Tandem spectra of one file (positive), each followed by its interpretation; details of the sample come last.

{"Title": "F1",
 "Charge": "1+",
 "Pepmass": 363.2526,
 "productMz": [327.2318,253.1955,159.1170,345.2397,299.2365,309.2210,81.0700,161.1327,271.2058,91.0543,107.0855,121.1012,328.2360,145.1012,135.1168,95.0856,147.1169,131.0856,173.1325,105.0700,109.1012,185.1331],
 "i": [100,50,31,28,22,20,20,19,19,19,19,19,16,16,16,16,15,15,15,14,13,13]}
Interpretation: Ion C22H35O4+, likely [M+H]+ of C22H34O4; structure open. Likely class: Steroids and steroid derivatives. Estimated probability 0.83. Elutes at 241 s.
Candidates, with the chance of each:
- 0.12 Dinorhyocholic acid, CC(C(=O)O)C1CCC2C3C(O)C(O)C4CC(O)CCC4(C)C3CCC12C as [M+H-H2O]+
- 0.09 CC1C(=O)OC2CC3C4CCC5CC(O)C(O)CC5(C)C4CCC3(C)C21 as [M+H]+
- 0.08 CC(C(=O)O)C1CCC2C3CCC4CC(O)CCC4(C)C3C(=O)CC12C as [M+H]+
- 0.07 Dinoravicholic acid, CC(C(=O)O)C1C(O)CC2C3C(O)CC4CC(O)CCC4(C)C3CCC21C as [M+H-H2O]+
- 0.64 none of these
Peak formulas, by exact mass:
- 327.2318 C22H31O2+
- 309.2210 C22H29O+
- 299.2365 C21H31O+
- 271.2058 C19H27O+
- 253.1955 C19H25+
- 185.1331 C14H17+
- 173.1325 C13H17+
- 161.1327 C12H17+
- 159.1170 C12H15+
- 147.1169 C11H15+
- 145.1012 C11H13+
- 135.1168 C10H15+
- 131.0856 C10H11+
- 121.1012 C9H13+
- 109.1012 C8H13+
- 107.0855 C8H11+
- 105.0700 C8H9+
- 95.0856 C7H11+
- 91.0543 C7H7+
- 81.0700 C6H9+

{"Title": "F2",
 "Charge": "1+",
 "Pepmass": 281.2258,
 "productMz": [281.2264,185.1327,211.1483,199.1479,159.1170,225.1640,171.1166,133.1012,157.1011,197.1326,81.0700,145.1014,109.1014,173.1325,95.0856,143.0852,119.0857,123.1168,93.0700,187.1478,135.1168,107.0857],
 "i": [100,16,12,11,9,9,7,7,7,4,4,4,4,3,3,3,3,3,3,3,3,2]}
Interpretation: Composition C21H29+; not identified further. Estimated probability 1.00. Elutes at 241 s.
Peak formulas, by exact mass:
- 281.2264 C21H29+ precursor
- 225.1640 C17H21+
- 211.1483 C16H19+
- 199.1479 C15H19+
- 197.1326 C15H17+
- 187.1478 C14H19+
- 185.1327 C14H17+
- 173.1325 C13H17+
- 171.1166 C13H15+
- 159.1170 C12H15+
- 157.1011 C12H13+
- 145.1014 C11H13+
- 143.0852 C11H11+
- 135.1168 C10H15+
- 133.1012 C10H13+
- 123.1168 C9H15+
- 119.0857 C9H11+
- 109.1014 C8H13+
- 107.0857 C8H11+
- 95.0856 C7H11+
- 93.0700 C7H9+
- 81.0700 C6H9+

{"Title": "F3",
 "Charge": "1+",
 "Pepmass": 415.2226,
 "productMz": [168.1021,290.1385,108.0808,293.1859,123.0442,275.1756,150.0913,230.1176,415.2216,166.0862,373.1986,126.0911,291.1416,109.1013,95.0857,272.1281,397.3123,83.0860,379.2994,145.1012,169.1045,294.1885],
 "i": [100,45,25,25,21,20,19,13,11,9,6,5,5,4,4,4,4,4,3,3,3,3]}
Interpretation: Composition C23H31N2O5+; not identified further. Estimated probability 0.93. Elutes at 243 s.
Peak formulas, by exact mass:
- 415.2216 C23H31N2O5+ precursor
- 293.1859 C16H25N2O3+
- 290.1385 C16H20NO4+
- 275.1756 C16H23N2O2+
- 272.1281 C16H18NO3+
- 230.1176 C14H16NO2+
- 168.1021 C9H14NO2+
- 166.0862 C9H12NO2+
- 150.0913 C9H12NO+
- 126.0911 C7H12NO+
- 123.0442 C7H7O2+
- 109.1013 C8H13+
- 108.0808 C7H10N+
- 95.0857 C7H11+

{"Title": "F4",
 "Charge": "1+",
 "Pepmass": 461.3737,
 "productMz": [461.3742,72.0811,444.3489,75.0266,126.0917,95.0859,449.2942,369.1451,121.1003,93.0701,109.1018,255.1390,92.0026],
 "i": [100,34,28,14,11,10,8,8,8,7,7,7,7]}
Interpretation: Composition C28H49N2O3+; not identified further. Estimated probability 0.92. Elutes at 244 s.
Peak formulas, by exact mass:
- 461.3742 C28H49N2O3+ precursor
- 444.3489 C28H46NO3+
- 126.0917 C7H12NO+
- 121.1003 C9H13+
- 109.1018 C8H13+
- 95.0859 C7H11+
- 93.0701 C7H9+
- 72.0811 C4H10N+

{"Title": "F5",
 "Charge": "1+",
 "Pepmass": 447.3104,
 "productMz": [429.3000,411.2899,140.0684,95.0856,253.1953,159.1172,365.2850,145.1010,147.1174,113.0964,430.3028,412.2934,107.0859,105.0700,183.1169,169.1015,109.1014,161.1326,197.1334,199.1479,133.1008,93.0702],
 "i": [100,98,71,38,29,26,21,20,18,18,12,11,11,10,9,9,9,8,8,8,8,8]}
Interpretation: Composition C27H43O5+; not identified further. Estimated probability 1.00. Elutes at 245 s.
Peak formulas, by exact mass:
- 429.3000 C27H41O4+
- 411.2899 C27H39O3+
- 365.2850 C26H37O+
- 253.1953 C19H25+
- 199.1479 C15H19+
- 197.1334 C15H17+
- 183.1169 C14H15+
- 169.1015 C13H13+
- 161.1326 C12H17+
- 159.1172 C12H15+
- 147.1174 C11H15+
- 145.1010 C11H13+
- 133.1008 C10H13+
- 113.0964 C7H13O+
- 109.1014 C8H13+
- 107.0859 C8H11+
- 105.0700 C8H9+
- 95.0856 C7H11+
- 93.0702 C7H9+

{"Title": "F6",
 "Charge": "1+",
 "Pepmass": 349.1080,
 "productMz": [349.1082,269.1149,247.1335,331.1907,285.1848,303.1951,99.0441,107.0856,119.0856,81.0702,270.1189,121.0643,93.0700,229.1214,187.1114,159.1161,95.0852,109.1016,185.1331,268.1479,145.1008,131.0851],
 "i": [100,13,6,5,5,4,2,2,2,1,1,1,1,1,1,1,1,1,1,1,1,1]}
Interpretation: Ion C16H22NaO5S+, likely [M+Na]+ of C16H22O5S; structure open. Estimated probability 0.93. Elutes at 248 s.
Peak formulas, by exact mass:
- 349.1082 C16H22NaO5S+ precursor
- 269.1149 C15H18NaO3+
- 247.1335 C15H19O3+
- 187.1114 C13H15O+
- 185.1331 C14H17+
- 159.1161 C12H15+
- 145.1008 C11H13+
- 131.0851 C10H11+
- 121.0643 C8H9O+
- 119.0856 C9H11+
- 109.1016 C8H13+
- 107.0856 C8H11+
- 99.0441 C5H7O2+
- 95.0852 C7H11+
- 93.0700 C7H9+
- 81.0702 C6H9+

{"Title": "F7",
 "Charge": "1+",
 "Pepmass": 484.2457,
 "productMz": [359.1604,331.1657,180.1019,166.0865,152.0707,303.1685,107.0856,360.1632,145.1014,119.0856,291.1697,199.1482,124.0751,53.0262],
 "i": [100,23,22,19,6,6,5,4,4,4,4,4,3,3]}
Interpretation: Ion C26H34N3O6+, likely [M+H]+ of C26H33N3O6; structure open. Likely class: Tetrapyrroles and derivatives. Estimated probability 0.92. Elutes at 250 s.
Peak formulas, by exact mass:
- 359.1604 C19H23N2O5+
- 331.1657 C18H23N2O4+
- 180.1019 C10H14NO2+
- 166.0865 C9H12NO2+
- 152.0707 C8H10NO2+
- 145.1014 C11H13+
- 107.0856 C8H11+

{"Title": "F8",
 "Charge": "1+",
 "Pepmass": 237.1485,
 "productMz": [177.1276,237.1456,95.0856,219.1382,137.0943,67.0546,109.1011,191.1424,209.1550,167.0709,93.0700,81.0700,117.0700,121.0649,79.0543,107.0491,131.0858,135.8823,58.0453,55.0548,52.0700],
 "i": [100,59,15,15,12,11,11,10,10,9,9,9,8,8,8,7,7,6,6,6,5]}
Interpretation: No confident match or formula. Elutes at 252 s.

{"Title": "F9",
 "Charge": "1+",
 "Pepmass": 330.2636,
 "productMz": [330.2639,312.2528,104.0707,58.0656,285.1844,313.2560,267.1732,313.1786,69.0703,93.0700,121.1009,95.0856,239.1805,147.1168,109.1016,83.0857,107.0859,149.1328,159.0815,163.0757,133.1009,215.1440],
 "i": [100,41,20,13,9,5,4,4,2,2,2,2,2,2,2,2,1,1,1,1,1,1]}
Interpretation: Composition C18H36NO4+; not identified further. Likely class: Carboxylic acids and derivatives. Estimated probability 1.00. Elutes at 252 s.
Candidates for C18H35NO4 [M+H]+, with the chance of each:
- 0.12 C[N+](C)(CCCCCCCCCCCCCC(=O)O)CC(=O)[O-] (in silico)
- 0.88 none of these
Peak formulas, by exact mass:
- 330.2639 C18H36NO4+ precursor
- 312.2528 C18H34NO3+
- 147.1168 C11H15+
- 121.1009 C9H13+
- 104.0707 C4H10NO2+
- 95.0856 C7H11+
- 93.0700 C7H9+
- 69.0703 C5H9+
- 58.0656 C3H8N+

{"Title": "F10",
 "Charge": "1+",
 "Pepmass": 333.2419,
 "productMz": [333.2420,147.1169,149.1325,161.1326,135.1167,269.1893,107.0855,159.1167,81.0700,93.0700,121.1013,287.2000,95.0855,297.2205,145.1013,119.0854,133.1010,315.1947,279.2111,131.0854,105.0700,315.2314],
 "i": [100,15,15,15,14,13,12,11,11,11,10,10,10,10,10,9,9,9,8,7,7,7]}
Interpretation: Ion C21H33O3+, likely [M+H]+ of C21H32O3; structure open. Likely class: Steroids and steroid derivatives. Estimated probability 0.91. Elutes at 253 s.
Candidates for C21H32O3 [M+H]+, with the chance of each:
- 0.10 CC12CCC3C(CCC4CC(O)CCC43C)C1CC=C2C(=O)CO (in silico)
- 0.07 Alfaxalone, CC(=O)C1CCC2C3CCC4CC(O)CCC4(C)C3C(=O)CC12C
- 0.06 CC(=O)C1=CC(O)C2C3CCC4CC(O)CCC4(C)C3CCC12C
- 0.04 CC(=O)C1CC2C3CCC4CC(O)CCC4(C)C3CCC2(C)C1=O
- 0.03 CC(=O)C12OC1CC1C3CCC4CC(O)CCC4(C)C3CCC12C
- 0.70 none of these
Peak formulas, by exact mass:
- 333.2420 C21H33O3+ precursor
- 315.2314 C21H31O2+
- 297.2205 C21H29O+
- 287.2000 C19H27O2+
- 279.2111 C21H27+
- 269.1893 C19H25O+
- 161.1326 C12H17+
- 159.1167 C12H15+
- 149.1325 C11H17+
- 147.1169 C11H15+
- 145.1013 C11H13+
- 135.1167 C10H15+
- 133.1010 C10H13+
- 131.0854 C10H11+
- 121.1013 C9H13+
- 119.0854 C9H11+
- 107.0855 C8H11+
- 105.0700 C8H9+
- 95.0855 C7H11+
- 93.0700 C7H9+
- 81.0700 C6H9+

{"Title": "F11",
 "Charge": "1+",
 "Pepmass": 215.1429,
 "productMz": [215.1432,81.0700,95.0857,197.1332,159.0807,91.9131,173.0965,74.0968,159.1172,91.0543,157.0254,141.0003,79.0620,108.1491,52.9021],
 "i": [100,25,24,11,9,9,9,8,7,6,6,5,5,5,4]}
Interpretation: Composition C15H19O+; not identified further. Estimated probability 0.97. Elutes at 257 s.
Candidates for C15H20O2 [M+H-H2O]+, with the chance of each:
- 0.08 alpha-Cyclocostunolide, C=C1C(=O)OC2C1CCC1(C)CCC=C(C)C21
- 0.03 Alloalantolactone, C=C1C(=O)OC2CC3(C)CCCC(C)=C3CC12
- 0.89 none of these
Peak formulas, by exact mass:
- 215.1432 C15H19O+ precursor
- 197.1332 C15H17+
- 173.0965 C12H13O+
- 159.1172 C12H15+
- 159.0807 C11H11O+
- 95.0857 C7H11+
- 91.0543 C7H7+
- 81.0700 C6H9+

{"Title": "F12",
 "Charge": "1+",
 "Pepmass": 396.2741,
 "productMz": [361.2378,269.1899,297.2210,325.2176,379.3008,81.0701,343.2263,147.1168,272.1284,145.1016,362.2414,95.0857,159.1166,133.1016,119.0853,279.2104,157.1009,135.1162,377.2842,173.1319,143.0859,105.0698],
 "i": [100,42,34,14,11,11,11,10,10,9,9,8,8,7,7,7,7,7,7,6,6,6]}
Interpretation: Ion C22H38NO5+, likely [M+NH4]+ of C22H34O5; structure open. Likely class: Steroids and steroid derivatives. Estimated probability 0.96. Elutes at 258 s.
Peak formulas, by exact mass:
- 361.2378 C22H33O4+
- 343.2263 C22H31O3+
- 325.2176 C22H29O2+
- 297.2210 C21H29O+
- 279.2104 C21H27+
- 269.1899 C19H25O+
- 173.1319 C13H17+
- 159.1166 C12H15+
- 157.1009 C12H13+
- 147.1168 C11H15+
- 145.1016 C11H13+
- 143.0859 C11H11+
- 135.1162 C10H15+
- 133.1016 C10H13+
- 119.0853 C9H11+
- 105.0698 C8H9+
- 95.0857 C7H11+
- 81.0701 C6H9+

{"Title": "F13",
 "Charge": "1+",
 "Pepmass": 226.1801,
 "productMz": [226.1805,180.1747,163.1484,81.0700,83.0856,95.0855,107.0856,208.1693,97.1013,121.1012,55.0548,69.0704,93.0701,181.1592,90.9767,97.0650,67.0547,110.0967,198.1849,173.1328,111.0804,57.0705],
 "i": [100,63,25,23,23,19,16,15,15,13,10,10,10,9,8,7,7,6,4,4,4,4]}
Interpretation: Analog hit: FA 13:1;O2 | [M+H-H2O]+ | delta -0.9840 | +HN -O. That gives C13H24NO2+. Likely change: O replaced by NH (such as acid to amide). The formula is firmer than the structure. Elutes at 260 s.
Peak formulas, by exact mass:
- 226.1805 C13H24NO2+ precursor
- 181.1592 C12H21O+
- 180.1747 C12H22N+
- 163.1484 C12H19+
- 121.1012 C9H13+
- 111.0804 C7H11O+
- 110.0967 C7H12N+
- 107.0856 C8H11+
- 97.1013 C7H13+
- 97.0650 C6H9O+
- 95.0855 C7H11+
- 93.0701 C7H9+
- 83.0856 C6H11+
- 81.0700 C6H9+
- 69.0704 C5H9+
- 67.0547 C5H7+
- 57.0705 C4H9+
- 55.0548 C4H7+

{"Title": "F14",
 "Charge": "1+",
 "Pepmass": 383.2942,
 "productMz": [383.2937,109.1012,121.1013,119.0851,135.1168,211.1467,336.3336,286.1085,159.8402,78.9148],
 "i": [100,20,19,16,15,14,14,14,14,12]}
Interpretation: Composition C26H39O2+; not identified further. Estimated probability 0.90. Elutes at 261 s.
Candidates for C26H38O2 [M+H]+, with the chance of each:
- 0.15 CC(C)C(C)C=CC(C)C1CCC2C(OC(=O)c3ccccc3)CCCC12C
- 0.04 CC(C)=CCCC(C)=CCCC(C)=CCCC(C)=CCCC(=O)c1ccoc1
- 0.04 C=C1CCCC(C)(C)C1C=CC(=O)CCC(=O)C=CC1C(C)=CCCC1(C)C
- 0.77 none of these
Peak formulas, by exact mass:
- 383.2937 C26H39O2+ precursor
- 135.1168 C10H15+
- 121.1013 C9H13+
- 119.0851 C9H11+
- 109.1012 C8H13+

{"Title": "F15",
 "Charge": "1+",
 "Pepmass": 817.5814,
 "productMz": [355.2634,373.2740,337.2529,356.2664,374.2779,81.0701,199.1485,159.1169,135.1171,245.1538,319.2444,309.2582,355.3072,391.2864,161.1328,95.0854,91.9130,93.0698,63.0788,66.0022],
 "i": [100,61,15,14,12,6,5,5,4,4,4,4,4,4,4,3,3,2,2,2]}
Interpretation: Composition C48H81O10+; not identified further. Likely class: Steroids and steroid derivatives. Estimated probability 1.00. Elutes at 263 s.
Candidates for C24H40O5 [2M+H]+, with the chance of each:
- 0.30 cholic acid, CC(CCC(=O)O)C1CCC2C3C(O)CC4CC(O)CCC4(C)C3CC(O)C12C
- 0.70 none of these
Peak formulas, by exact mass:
- 373.2740 C24H37O3+
- 355.2634 C24H35O2+
- 337.2529 C24H33O+
- 309.2582 C23H33+
- 245.1538 C16H21O2+
- 199.1485 C15H19+
- 159.1169 C12H15+
- 135.1171 C10H15+
- 81.0701 C6H9+

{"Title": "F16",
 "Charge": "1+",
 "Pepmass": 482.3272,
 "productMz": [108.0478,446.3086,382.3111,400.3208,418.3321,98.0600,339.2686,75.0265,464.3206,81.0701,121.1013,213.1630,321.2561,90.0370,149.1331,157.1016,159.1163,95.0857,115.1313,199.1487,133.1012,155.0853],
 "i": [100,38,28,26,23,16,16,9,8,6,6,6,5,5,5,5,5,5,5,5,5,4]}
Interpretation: Ion C27H48NO4S+, likely [M+H]+ of C27H47NO4S; structure open. Likely class: Steroids and steroid derivatives. Estimated probability 0.92. Elutes at 263 s.
Candidates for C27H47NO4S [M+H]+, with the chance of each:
- 0.27 CC(CCC(=O)NCCS(C)=O)C1CCC2C3C(O)CC4CC(O)CCC4(C)C3CCC12C
- 0.11 CC(CCC(=O)NCCS(C)=O)C1CCC2C3CCC4CC(O)CCC4(C)C3CC(O)C12C
- 0.06 CC(CCC(=O)NCCS(C)=O)C1CCC2C3CC(O)C4CC(O)CCC4(C)C3CCC12C (in silico)
- 0.56 none of these
Peak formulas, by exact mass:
- 464.3206 C27H46NO3S+
- 446.3086 C27H44NO2S+
- 418.3321 C26H44NO3+
- 400.3208 C26H42NO2+
- 382.3111 C26H40NO+
- 339.2686 C24H35O+
- 213.1630 C16H21+
- 199.1487 C15H19+
- 159.1163 C12H15+
- 157.1016 C12H13+
- 155.0853 C12H11+
- 149.1331 C11H17+
- 133.1012 C10H13+
- 121.1013 C9H13+
- 108.0478 C3H10NOS+
- 98.0600 C5H8NO+
- 95.0857 C7H11+
- 90.0370 C3H8NS+
- 81.0701 C6H9+
- 75.0265 C3H7S+

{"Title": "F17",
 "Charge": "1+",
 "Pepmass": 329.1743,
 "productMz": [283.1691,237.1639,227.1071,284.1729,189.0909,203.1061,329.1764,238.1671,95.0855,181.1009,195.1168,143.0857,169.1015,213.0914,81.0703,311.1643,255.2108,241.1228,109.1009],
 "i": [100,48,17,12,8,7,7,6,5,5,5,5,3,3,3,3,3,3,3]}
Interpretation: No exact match. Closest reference: Gibberellin A12, C=C1CC23CC1CCC2C1(C)CCCC(C)(C(=O)O)C1C3C(=O)O ([M+H]+ 333.2060), shifted by -4.0313 (-H4). Ion C20H25O4+, neutral C20H24O4. The scaffold is a hypothesis. Elutes at 265 s.
Peak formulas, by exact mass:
- 329.1764 C20H25O4+ precursor
- 311.1643 C20H23O3+
- 283.1691 C19H23O2+
- 237.1639 C18H21+
- 227.1071 C15H15O2+
- 213.0914 C14H13O2+
- 195.1168 C15H15+
- 189.0909 C12H13O2+
- 181.1009 C14H13+
- 169.1015 C13H13+
- 143.0857 C11H11+
- 109.1009 C8H13+
- 95.0855 C7H11+
- 81.0703 C6H9+

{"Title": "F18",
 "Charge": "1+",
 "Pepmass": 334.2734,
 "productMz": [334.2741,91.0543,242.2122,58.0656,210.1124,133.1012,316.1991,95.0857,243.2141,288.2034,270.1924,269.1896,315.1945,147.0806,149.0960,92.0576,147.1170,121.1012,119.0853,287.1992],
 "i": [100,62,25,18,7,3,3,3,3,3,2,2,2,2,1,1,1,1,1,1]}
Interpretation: Ion C21H36NO2+, likely [M]+ of C21H36NO2; structure open. Likely class: Benzene and substituted derivatives. Estimated probability 0.94. Elutes at 266 s.
Candidates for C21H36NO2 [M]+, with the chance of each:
- 0.20 C[N+](C)(CCCCCCCCCCCC(=O)O)Cc1ccccc1 (in silico)
- 0.80 none of these
Peak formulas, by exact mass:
- 334.2741 C21H36NO2+ precursor
- 242.2122 C14H28NO2+
- 133.1012 C10H13+
- 95.0857 C7H11+
- 91.0543 C7H7+
- 58.0656 C3H8N+

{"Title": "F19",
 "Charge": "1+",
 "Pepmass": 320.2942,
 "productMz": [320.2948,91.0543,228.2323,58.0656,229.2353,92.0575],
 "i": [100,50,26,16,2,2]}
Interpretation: Ion C21H38NO+, likely [M]+ of C21H38NO; structure open. Likely class: Benzene and substituted derivatives. Estimated probability 0.95. Elutes at 266 s.
Candidates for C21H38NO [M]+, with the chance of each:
- 0.48 benzyl-(12-hydroxydodecyl)-dimethylazanium, C[N+](C)(CCCCCCCCCCCCO)Cc1ccccc1
- 0.12 benzyl-(2-hydroxydodecyl)-dimethylazanium, CCCCCCCCCCC(O)C[N+](C)(C)Cc1ccccc1
- 0.10 benzyl-(11-hydroxydodecyl)-dimethylazanium, CC(O)CCCCCCCCCC[N+](C)(C)Cc1ccccc1
- 0.30 none of these
Peak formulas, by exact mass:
- 320.2948 C21H38NO+ precursor
- 228.2323 C14H30NO+
- 91.0543 C7H7+
- 58.0656 C3H8N+

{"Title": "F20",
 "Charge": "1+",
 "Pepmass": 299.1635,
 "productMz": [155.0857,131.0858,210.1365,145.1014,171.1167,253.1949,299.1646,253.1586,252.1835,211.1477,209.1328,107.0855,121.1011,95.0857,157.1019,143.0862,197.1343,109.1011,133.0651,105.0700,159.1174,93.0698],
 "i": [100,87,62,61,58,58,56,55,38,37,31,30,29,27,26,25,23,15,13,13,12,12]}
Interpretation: Composition C19H23O3+; not identified further. Estimated probability 1.00. Elutes at 267 s.
Candidates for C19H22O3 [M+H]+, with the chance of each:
- 0.07 CC(=O)c1ccc2c(c1)C1C(=O)OCC3(C)CCCC2(C)C13
- 0.04 CC(C)c1ccc2c(c1)C(=O)CC1C3(C)CCCC21OC3=O
- 0.89 none of these
Peak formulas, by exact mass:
- 299.1646 C19H23O3+ precursor
- 253.1586 C18H21O+
- 211.1477 C16H19+
- 209.1328 C16H17+
- 171.1167 C13H15+
- 159.1174 C12H15+
- 157.1019 C12H13+
- 155.0857 C12H11+
- 145.1014 C11H13+
- 143.0862 C11H11+
- 133.0651 C9H9O+
- 131.0858 C10H11+
- 121.1011 C9H13+
- 109.1011 C8H13+
- 107.0855 C8H11+
- 105.0700 C8H9+
- 95.0857 C7H11+
- 93.0698 C7H9+

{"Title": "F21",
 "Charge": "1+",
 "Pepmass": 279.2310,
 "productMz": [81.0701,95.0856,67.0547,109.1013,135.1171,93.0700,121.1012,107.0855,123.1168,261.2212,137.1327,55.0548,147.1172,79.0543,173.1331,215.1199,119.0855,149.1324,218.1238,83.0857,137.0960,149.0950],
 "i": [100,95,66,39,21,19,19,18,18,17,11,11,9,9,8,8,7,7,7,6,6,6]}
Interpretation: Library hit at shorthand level: FA 18:3 | C18H30O2 | [M+H]+. Belongs to fatty acid. Elutes at 270 s.
Peak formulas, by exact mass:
- 261.2212 C18H29O+
- 149.1324 C11H17+
- 147.1172 C11H15+
- 137.1327 C10H17+
- 137.0960 C9H13O+
- 135.1171 C10H15+
- 123.1168 C9H15+
- 121.1012 C9H13+
- 119.0855 C9H11+
- 109.1013 C8H13+
- 107.0855 C8H11+
- 95.0856 C7H11+
- 93.0700 C7H9+
- 83.0857 C6H11+
- 81.0701 C6H9+
- 79.0543 C6H7+
- 67.0547 C5H7+
- 55.0548 C4H7+

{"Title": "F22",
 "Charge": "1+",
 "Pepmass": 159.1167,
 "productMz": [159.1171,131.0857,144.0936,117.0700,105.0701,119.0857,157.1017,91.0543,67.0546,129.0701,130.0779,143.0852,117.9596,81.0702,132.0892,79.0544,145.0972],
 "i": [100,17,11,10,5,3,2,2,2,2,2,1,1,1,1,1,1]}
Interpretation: Composition C12H15+; not identified further. Estimated probability 1.00. Elutes at 270 s.
Peak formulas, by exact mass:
- 159.1171 C12H15+ precursor
- 144.0936 C11H12+•
- 143.0852 C11H11+
- 131.0857 C10H11+
- 130.0779 C10H10+•
- 129.0701 C10H9+
- 119.0857 C9H11+
- 117.0700 C9H9+
- 105.0701 C8H9+
- 91.0543 C7H7+
- 81.0702 C6H9+
- 79.0544 C6H7+
- 67.0546 C5H7+

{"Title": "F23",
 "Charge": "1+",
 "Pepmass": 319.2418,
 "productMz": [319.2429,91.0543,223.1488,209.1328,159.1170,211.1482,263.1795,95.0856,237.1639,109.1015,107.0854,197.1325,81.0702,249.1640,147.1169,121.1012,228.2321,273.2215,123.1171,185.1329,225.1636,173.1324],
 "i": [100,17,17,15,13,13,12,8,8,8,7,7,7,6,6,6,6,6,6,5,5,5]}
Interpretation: Composition C24H31+; not identified further. Estimated probability 0.93. Elutes at 270 s.
Peak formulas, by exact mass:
- 319.2429 C24H31+ precursor
- 263.1795 C20H23+
- 249.1640 C19H21+
- 237.1639 C18H21+
- 225.1636 C17H21+
- 223.1488 C17H19+
- 211.1482 C16H19+
- 209.1328 C16H17+
- 197.1325 C15H17+
- 185.1329 C14H17+
- 173.1324 C13H17+
- 159.1170 C12H15+
- 147.1169 C11H15+
- 123.1171 C9H15+
- 121.1012 C9H13+
- 109.1015 C8H13+
- 107.0854 C8H11+
- 95.0856 C7H11+
- 91.0543 C7H7+
- 81.0702 C6H9+

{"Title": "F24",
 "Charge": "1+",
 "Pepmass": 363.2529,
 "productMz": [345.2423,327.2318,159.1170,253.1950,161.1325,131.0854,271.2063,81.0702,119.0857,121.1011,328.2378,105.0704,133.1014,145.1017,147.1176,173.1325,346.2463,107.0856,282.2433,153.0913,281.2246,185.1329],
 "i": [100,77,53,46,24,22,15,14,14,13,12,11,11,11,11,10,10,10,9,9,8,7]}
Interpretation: Composition C22H35O4+; not identified further. Likely class: Steroids and steroid derivatives. Estimated probability 1.00. Elutes at 274 s.
Peak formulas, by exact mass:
- 345.2423 C22H33O3+
- 327.2318 C22H31O2+
- 271.2063 C19H27O+
- 253.1950 C19H25+
- 185.1329 C14H17+
- 173.1325 C13H17+
- 161.1325 C12H17+
- 159.1170 C12H15+
- 153.0913 C9H13O2+
- 147.1176 C11H15+
- 145.1017 C11H13+
- 133.1014 C10H13+
- 131.0854 C10H11+
- 121.1011 C9H13+
- 119.0857 C9H11+
- 107.0856 C8H11+
- 105.0704 C8H9+
- 81.0702 C6H9+

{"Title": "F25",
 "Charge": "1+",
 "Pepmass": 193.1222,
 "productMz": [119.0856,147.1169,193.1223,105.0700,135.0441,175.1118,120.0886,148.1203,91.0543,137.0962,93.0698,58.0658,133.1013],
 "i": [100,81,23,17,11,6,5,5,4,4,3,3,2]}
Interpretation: Level 3: related to the [M+H-H2O]+ ion of Methyl jasmonate, CCC=CCC1C(=O)CCC1CC(=O)OC, with -CH2 (-14.0157 Da). That gives C12H17O2+. The scaffold is a hypothesis. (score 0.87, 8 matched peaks). Elutes at 275 s.
Peak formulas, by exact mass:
- 193.1223 C12H17O2+ precursor
- 175.1118 C12H15O+
- 147.1169 C11H15+
- 133.1013 C10H13+
- 119.0856 C9H11+
- 105.0700 C8H9+
- 93.0698 C7H9+
- 91.0543 C7H7+

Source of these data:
Species: Rattus norvegicus
Instrument: Q Exactive
Study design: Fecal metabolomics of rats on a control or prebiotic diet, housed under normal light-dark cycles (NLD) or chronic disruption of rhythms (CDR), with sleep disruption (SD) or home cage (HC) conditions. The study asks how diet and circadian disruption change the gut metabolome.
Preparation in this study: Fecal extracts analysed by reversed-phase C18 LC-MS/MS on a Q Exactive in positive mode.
Sample metadata: setting: normal light-dark cycle; material: feces; treatment: prebiotic diet
Project: ONR Primary - Rat - fecal
Keywords: ONR, Stool, metabolomics, sleep, GNPS
Accession: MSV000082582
